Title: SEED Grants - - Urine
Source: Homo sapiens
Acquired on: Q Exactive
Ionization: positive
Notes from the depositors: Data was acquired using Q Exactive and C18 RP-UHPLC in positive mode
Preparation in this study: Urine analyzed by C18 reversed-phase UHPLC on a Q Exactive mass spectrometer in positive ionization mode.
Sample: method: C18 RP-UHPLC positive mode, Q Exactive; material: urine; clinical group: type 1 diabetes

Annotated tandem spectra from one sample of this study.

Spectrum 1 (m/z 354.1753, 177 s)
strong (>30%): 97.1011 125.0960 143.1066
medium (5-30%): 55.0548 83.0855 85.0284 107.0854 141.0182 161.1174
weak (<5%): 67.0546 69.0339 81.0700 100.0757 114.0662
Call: C14H28NO9+; most likely C14H24O9 as [M+NH4]+. No structure assigned. (p = 0.99)

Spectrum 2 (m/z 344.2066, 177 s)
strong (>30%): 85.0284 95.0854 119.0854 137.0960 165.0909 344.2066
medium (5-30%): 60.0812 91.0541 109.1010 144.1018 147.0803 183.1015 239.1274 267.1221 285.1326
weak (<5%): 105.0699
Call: Fragments are those of a acylcarnitine. Mass fits CAR 10:2;O2, C17H29NO6, as [M+H]+.

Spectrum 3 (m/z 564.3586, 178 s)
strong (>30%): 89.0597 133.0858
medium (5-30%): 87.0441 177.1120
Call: Fragment formulas: 133.0858 C6H13O3+, 89.0597 C4H9O2+. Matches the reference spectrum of dodecaethylene glycol. Formula C24H50O13, ion [M+NH4]+, structure OCCOCCOCCOCCOCCOCCOCCOCCOCCOCCOCCOCCO.

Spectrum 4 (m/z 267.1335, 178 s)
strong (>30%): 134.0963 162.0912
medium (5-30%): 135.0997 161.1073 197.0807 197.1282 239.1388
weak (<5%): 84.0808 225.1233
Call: Composition C13H19N2O4+; not identified further. Likely class: Carboxylic acids and derivatives. (p = 0.98)

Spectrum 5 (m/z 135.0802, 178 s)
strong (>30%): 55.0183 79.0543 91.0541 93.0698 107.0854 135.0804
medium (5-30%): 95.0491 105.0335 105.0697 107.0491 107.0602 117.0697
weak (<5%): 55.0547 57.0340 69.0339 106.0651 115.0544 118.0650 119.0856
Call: Fragments: 107.0854 C8H11+, 93.0698 C7H9+, 79.0543 C6H7+. Composition C9H11O+; not identified further. (p = 1.00)

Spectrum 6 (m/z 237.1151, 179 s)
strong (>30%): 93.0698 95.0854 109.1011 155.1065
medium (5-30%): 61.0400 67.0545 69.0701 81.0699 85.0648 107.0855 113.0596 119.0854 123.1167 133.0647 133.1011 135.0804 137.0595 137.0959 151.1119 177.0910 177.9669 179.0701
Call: C10H21O4S+; most likely C10H20O4S as [M+H]+. No structure assigned. (p = 0.89).
Structure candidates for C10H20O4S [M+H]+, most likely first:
  C[S+]([O-])CCCCCCC(O)CC(=O)O (in silico): 0.07
  C[S+]([O-])CCCCCC(O)CCC(=O)O (in silico): 0.04
  something else: 0.89

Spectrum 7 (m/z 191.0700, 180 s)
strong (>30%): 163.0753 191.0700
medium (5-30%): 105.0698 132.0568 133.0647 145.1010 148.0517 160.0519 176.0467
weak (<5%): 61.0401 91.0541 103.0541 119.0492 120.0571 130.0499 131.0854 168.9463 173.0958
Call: Assigned ions: 163.0753 C10H11O2+, 133.0647 C9H9O+, 105.0698 C8H9+. Composition C11H11O3+; not identified further. (p = 1.00)

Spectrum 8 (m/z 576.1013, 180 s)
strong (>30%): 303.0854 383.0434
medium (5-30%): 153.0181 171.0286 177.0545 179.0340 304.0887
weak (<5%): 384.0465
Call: C22H26NO15S+; most likely C22H22O15S as [M+NH4]+. No structure assigned. (p = 0.77)

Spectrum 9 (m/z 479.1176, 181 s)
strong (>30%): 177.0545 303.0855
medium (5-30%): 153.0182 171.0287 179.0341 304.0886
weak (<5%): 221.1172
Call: Composition C22H23O12+; not identified further. Likely class: Flavonoids. (p = 1.00)

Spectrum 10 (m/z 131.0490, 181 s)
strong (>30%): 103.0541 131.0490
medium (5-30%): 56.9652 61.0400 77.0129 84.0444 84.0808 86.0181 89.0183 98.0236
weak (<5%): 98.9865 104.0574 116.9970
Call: Composition C9H7O+; not identified further. (p = 0.94).
Structure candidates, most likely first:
  Indenone, O=C1C=Cc2ccccc21 as [M+H]+: 0.05
  Cinnamic acid, O=C(O)C=Cc1ccccc1 as [M+H-H2O]+: 0.05
  something else: 0.90

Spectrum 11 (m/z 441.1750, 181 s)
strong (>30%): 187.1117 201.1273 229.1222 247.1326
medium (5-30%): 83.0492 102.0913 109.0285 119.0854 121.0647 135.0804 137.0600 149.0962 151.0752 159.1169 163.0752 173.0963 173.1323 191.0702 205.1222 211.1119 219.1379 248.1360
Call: C21H29O10+; most likely C21H28O10 as [M+H]+. No structure assigned. (p = 0.98)

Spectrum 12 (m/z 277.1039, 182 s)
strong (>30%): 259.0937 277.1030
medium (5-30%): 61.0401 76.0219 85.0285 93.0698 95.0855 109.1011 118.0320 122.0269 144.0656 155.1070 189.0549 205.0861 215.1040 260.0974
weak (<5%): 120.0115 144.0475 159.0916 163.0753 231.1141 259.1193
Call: C13H18NaO5+; most likely C13H18O5 as [M+Na]+. No structure assigned. (p = 0.96)

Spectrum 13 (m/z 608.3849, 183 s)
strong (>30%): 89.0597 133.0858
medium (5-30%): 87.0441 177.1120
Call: Level 3: C26H54O14 | [M+NH4]+ | HO-PEG13-OH or isomer | C(O)COCCOCCOCCOCCOCCOCCOCCOCCOCCOCCOCCOCCO

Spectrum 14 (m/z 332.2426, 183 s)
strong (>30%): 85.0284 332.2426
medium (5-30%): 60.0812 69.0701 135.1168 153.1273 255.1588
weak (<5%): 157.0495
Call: CAR 10:0;O, C17H33NO5, [M+H]+; acylcarnitine by its class-specific fragments.

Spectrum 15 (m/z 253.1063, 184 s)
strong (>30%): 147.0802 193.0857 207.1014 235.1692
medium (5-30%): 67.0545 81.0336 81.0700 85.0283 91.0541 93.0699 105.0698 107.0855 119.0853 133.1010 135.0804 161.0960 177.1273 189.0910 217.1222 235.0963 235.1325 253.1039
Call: Assigned ions: 207.1014 C12H15O3+, 193.0857 C11H13O3+. C13H17O5+; most likely C13H16O5 as [M+H]+. No structure assigned. (p = 0.78)

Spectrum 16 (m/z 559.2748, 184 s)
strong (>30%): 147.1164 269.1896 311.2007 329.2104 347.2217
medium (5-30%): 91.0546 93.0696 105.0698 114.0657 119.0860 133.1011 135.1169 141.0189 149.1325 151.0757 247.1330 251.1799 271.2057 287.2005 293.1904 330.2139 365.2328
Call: Assigned ions: 347.2217 C21H31O4+, 329.2104 C21H29O3+. C27H43O12+; most likely C27H42O12 as [M+H]+. No structure assigned. Likely class: Steroids and steroid derivatives. (p = 0.92)

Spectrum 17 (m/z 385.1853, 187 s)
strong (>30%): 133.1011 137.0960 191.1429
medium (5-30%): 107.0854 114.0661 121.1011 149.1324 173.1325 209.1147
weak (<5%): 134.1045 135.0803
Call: C19H29O8+; most likely C19H28O8 as [M+H]+. No structure assigned. Likely class: Fatty Acyls. (p = 0.92).
Structure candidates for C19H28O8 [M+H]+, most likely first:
  CC1=CC(=O)CC(C)(C)C1C=CC(C)OC1OC(C(=O)O)C(O)C(O)C1O (in silico): 0.13
  something else: 0.87

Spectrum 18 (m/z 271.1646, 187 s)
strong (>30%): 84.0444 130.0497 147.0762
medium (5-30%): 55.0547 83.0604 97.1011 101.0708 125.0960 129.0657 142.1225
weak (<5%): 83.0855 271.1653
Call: Main product ions: 130.0497 C5H8NO3+, 84.0444 C4H6NO+. Composition C13H23N2O4+; not identified further. (p = 1.00)

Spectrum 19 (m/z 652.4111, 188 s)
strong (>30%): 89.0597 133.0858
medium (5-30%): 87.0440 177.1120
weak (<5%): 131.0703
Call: Assigned ions: 177.1120 C8H17O4+, 133.0858 C6H13O3+, 89.0597 C4H9O2+, 87.0440 C4H7O2+. Tentative: HO-PEG14-OH (C28H58O15, [M+NH4]+), O(CCOCCOCCOCCOCCO)CCOCCOCCOCCOCCOCCOCCOCCOCCO, or a close isomer.

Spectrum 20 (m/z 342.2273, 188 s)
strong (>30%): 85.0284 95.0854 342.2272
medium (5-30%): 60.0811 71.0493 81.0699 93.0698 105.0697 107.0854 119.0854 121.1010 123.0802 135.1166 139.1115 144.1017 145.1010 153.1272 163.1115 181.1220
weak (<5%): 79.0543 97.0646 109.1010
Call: [M+H]+ of CAR 11:2;O, C18H31NO5 (rule-based lipid annotation).

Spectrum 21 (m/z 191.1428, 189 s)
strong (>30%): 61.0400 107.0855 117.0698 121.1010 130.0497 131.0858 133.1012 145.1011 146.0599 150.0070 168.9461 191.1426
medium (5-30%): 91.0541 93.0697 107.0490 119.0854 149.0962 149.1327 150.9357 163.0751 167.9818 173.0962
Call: Composition C13H19O+; not identified further. (p = 1.00)

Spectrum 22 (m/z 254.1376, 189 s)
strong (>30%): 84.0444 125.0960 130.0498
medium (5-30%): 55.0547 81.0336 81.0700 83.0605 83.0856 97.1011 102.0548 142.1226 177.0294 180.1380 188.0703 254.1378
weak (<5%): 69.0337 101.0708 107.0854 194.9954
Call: Composition C13H20NO4+; not identified further. Likely class: Carboxylic acids and derivatives. (p = 0.99)

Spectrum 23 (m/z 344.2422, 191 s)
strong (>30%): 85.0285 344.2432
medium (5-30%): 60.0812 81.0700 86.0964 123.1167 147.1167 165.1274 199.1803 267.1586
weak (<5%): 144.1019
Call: Level 3: CAR 11:1;O | C18H33NO5 | [M+H]+. Only the carbons, unsaturation and extra oxygens of the chain are known.

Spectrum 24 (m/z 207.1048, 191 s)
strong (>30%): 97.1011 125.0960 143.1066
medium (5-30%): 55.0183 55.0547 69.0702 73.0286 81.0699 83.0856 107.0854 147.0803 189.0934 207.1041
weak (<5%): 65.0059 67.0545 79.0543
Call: Composition C9H19O3S+; not identified further. (p = 0.97)

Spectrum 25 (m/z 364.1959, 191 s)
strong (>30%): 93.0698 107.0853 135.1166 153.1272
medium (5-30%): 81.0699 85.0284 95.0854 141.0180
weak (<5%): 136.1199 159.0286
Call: Assigned ions: 153.1272 C10H17O+, 135.1166 C10H15+, 107.0853 C8H11+, 93.0698 C7H9+. Level 3: related to the [M+NH4]+ ion of 2-(hydroxymethyl)-6-(6-hydroxy-6-methyl-3-propan-2-ylcyclohex-3-en-1-yl)oxyoxane-3,4,5-triol, CC(C)C1=CCC(C)(O)C(OC2OC(CO)C(O)C(O)C2O)C1, with +O -H2 (+13.9793 Da). Ion C16H30NO8+, neutral C16H26O8. Most simply CH2 oxidized to a carbonyl, position undetermined. The scaffold is a hypothesis.
